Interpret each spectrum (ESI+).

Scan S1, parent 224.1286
58.066 / 0.09 "C3H8N+"
60.082 / 0.06 "C3H10N+"
79.055 / 0.04 "C6H7+"
93.071 / 0.14 "C7H9+"
119.050 / 0.02 "C8H7O+"
121.065 / 0.20 "C8H9O+"
149.024 / 0.03
165.055 / 0.62 "C9H9O3+"
166.058 / 0.05
179.126 / 0.02
224.129 / 1.00 "C12H18NO3+ precursor"
Best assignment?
Ion formula C12H18NO3+; adduct and structure open. (p = 1.00). RT = 97 s

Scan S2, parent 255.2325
57.071 / 0.75 "C4H9+"
67.055 / 0.25 "C5H7+"
69.071 / 0.73 "C5H9+"
71.086 / 0.59 "C5H11+"
81.071 / 0.58 "C6H9+"
83.086 / 1.00 "C6H11+"
84.960 / 0.26
85.102 / 0.37 "C6H13+"
93.070 / 0.27 "C7H9+"
95.086 / 0.77 "C7H11+"
97.102 / 0.89 "C7H13+"
98.985 / 0.40
107.086 / 0.35 "C8H11+"
109.102 / 0.61 "C8H13+"
111.117 / 0.39 "C8H15+"
121.102 / 0.41 "C9H13+"
123.117 / 0.42 "C9H15+"
135.117 / 0.71 "C10H15+"
149.133 / 0.44
163.148 / 0.35
165.055 / 0.34
195.066 / 0.33
219.212 / 0.31 "C16H27+"
230.994 / 0.46
232.983 / 0.82
236.941 / 0.48
237.908 / 0.29
255.233 / 0.37 "C16H31O2+ precursor"
What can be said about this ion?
Ion formula C16H31O2+; adduct and structure open. Likely class: Fatty Acyls. Possibly formed in the source. (p = 1.00). RT = 99 s

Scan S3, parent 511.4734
55.055 / 0.04
57.071 / 0.84 "C4H9+"
71.086 / 1.00 "C5H11+"
72.090 / 0.04
83.050 / 0.04 "C5H7O+"
85.102 / 0.91 "C6H13+"
86.105 / 0.06
99.118 / 0.12 "C7H15+"
101.060 / 0.50 "C5H9O2+"
111.045 / 0.39 "C6H7O2+"
113.133 / 0.11 "C8H17+"
127.149 / 0.05 "C9H19+"
129.055 / 0.77 "C6H9O3+"
130.059 / 0.04
147.066 / 0.69 "C6H11O4+"
148.069 / 0.05
Annotation?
Ion formula C32H63O4+; adduct and structure open. Likely class: Fatty Acyls. (p = 0.98). RT = 100 s

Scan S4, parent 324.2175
57.071 / 0.20 "C4H9+"
58.061 / 0.04
63.004 / 0.04
71.086 / 0.05 "C5H11+"
92.009 / 0.04
97.101 / 0.04 "C7H13+"
98.107 / 0.08
112.051 / 0.05
121.101 / 0.05 "C9H13+"
149.024 / 1.00 "C8H5O3+"
244.947 / 0.07
272.854 / 0.06
278.820 / 0.18
295.854 / 0.10
300.851 / 0.26
301.061 / 0.07
301.845 / 0.09
301.898 / 0.10
302.851 / 0.06
308.868 / 0.05
Identity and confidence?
Ion C18H30NO4+, likely [M+NH4]+ of C18H26O4; structure open. Likely class: Benzene and substituted derivatives. (p = 0.91). RT = 100 s.
Candidates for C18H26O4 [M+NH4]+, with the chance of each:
Decyl hydrogen phthalate, CCCCCCCCCCOC(=O)c1ccccc1C(=O)O: 6%
Dipentyl phthalate, CCCCCOC(=O)c1ccccc1C(=O)OCCCCC: 5%
Monoisodecyl phthalate, CC(C)CCCCCCCOC(=O)c1ccccc1C(=O)O: 3%
something else: 86%

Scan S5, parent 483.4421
57.071 / 0.68 "C4H9+"
71.086 / 1.00 "C5H11+"
85.102 / 0.85 "C6H13+"
98.109 / 0.19
99.118 / 0.12 "C7H15+"
101.060 / 0.44 "C5H9O2+"
111.044 / 0.40 "C6H7O2+"
118.927 / 0.05
129.055 / 0.79 "C6H9O3+"
136.062 / 0.18
147.066 / 0.50 "C6H11O4+"
370.708 / 0.06
Best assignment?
Ion C30H59O4+, likely [M+H]+ of C30H58O4; structure open. Likely class: Fatty Acyls. (p = 0.96). RT = 101 s.
Candidates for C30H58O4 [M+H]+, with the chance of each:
bis(10-methylundecyl) hexanedioate, CC(C)CCCCCCCCCOC(=O)CCCCC(=O)OCCCCCCCCCC(C)C: 24%
didodecyl hexanedioate, CCCCCCCCCCCCOC(=O)CCCCC(=O)OCCCCCCCCCCCC: 9%
bis(2-ethyldecyl) hexanedioate, CCCCCCCCC(CC)COC(=O)CCCCC(=O)OCC(CC)CCCCCCCC: 5%
bis(2-butyloctyl) hexanedioate, CCCCCCC(CCCC)COC(=O)CCCCC(=O)OCC(CCCC)CCCCCC: 4%
something else: 58%

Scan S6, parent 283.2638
57.071 / 0.61 "C4H9+"
69.071 / 0.61 "C5H9+"
71.086 / 0.78 "C5H11+"
81.071 / 0.81 "C6H9+"
83.086 / 0.70 "C6H11+"
84.960 / 0.23
85.102 / 0.37 "C6H13+"
95.086 / 1.00 "C7H11+"
97.102 / 0.72 "C7H13+"
107.086 / 0.42 "C8H11+"
109.102 / 0.52 "C8H13+"
111.118 / 0.23 "C8H15+"
121.102 / 0.49 "C9H13+"
123.117 / 0.19 "C9H15+"
135.117 / 0.59 "C10H15+"
149.132 / 0.24 "C11H17+"
160.977 / 0.22
231.899 / 0.94
236.879 / 0.56
243.852 / 0.50
249.911 / 0.20
253.881 / 0.48
256.940 / 0.77
258.889 / 0.53
259.894 / 0.21
260.927 / 0.94
268.979 / 0.43
278.935 / 0.54
Best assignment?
Ion formula C18H35O2+; adduct and structure open. (p = 1.00). RT = 101 s

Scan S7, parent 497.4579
57.071 / 0.78 "C4H9+"
69.038 / 0.03
69.041 / 0.05
71.086 / 1.00 "C5H11+"
85.102 / 0.91 "C6H13+"
86.106 / 0.04
99.118 / 0.17 "C7H15+"
101.060 / 0.50 "C5H9O2+"
111.045 / 0.37 "C6H7O2+"
113.133 / 0.09 "C8H17+"
129.055 / 0.72 "C6H9O3+"
147.065 / 0.57 "C6H11O4+"
Best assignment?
Level 4: C31H60O4 | [M+H]+. RT = 102 s

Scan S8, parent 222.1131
58.066 / 0.34 "C3H8N+"
59.074 / 0.03
68.060 / 0.02
91.054 / 0.05 "C7H7+"
109.102 / 0.02
111.081 / 0.04 "C7H11O+"
119.050 / 0.53 "C8H7O+"
120.053 / 0.04
121.065 / 0.03
135.044 / 0.05 "C8H7O2+"
137.096 / 0.02
149.024 / 0.11 "C8H5O3+"
153.091 / 0.02
163.039 / 0.15 "C9H7O3+"
175.148 / 0.02
178.123 / 0.66 "C11H16NO+"
179.127 / 0.07
193.159 / 0.03
222.113 / 1.00 "C12H16NO3+ precursor"
Best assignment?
Ion formula C12H16NO3+; adduct and structure open. (p = 1.00). RT = 105 s.
Candidates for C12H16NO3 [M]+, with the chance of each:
C[N+](C)(C)CC(=O)c1ccc(C(=O)O)cc1 (in silico): 9%
C[N+](C)(C)C(C(=O)O)C(=O)c1ccccc1 (in silico): 7%
something else: 84%

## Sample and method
Species: Mus musculus
MS platform: Q Exactive Plus
Study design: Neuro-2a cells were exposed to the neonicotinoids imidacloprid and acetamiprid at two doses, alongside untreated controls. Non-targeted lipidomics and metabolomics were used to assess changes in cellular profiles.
Material: cells
Treatment: imidacloprid
Strain: Neuro-2a
Study: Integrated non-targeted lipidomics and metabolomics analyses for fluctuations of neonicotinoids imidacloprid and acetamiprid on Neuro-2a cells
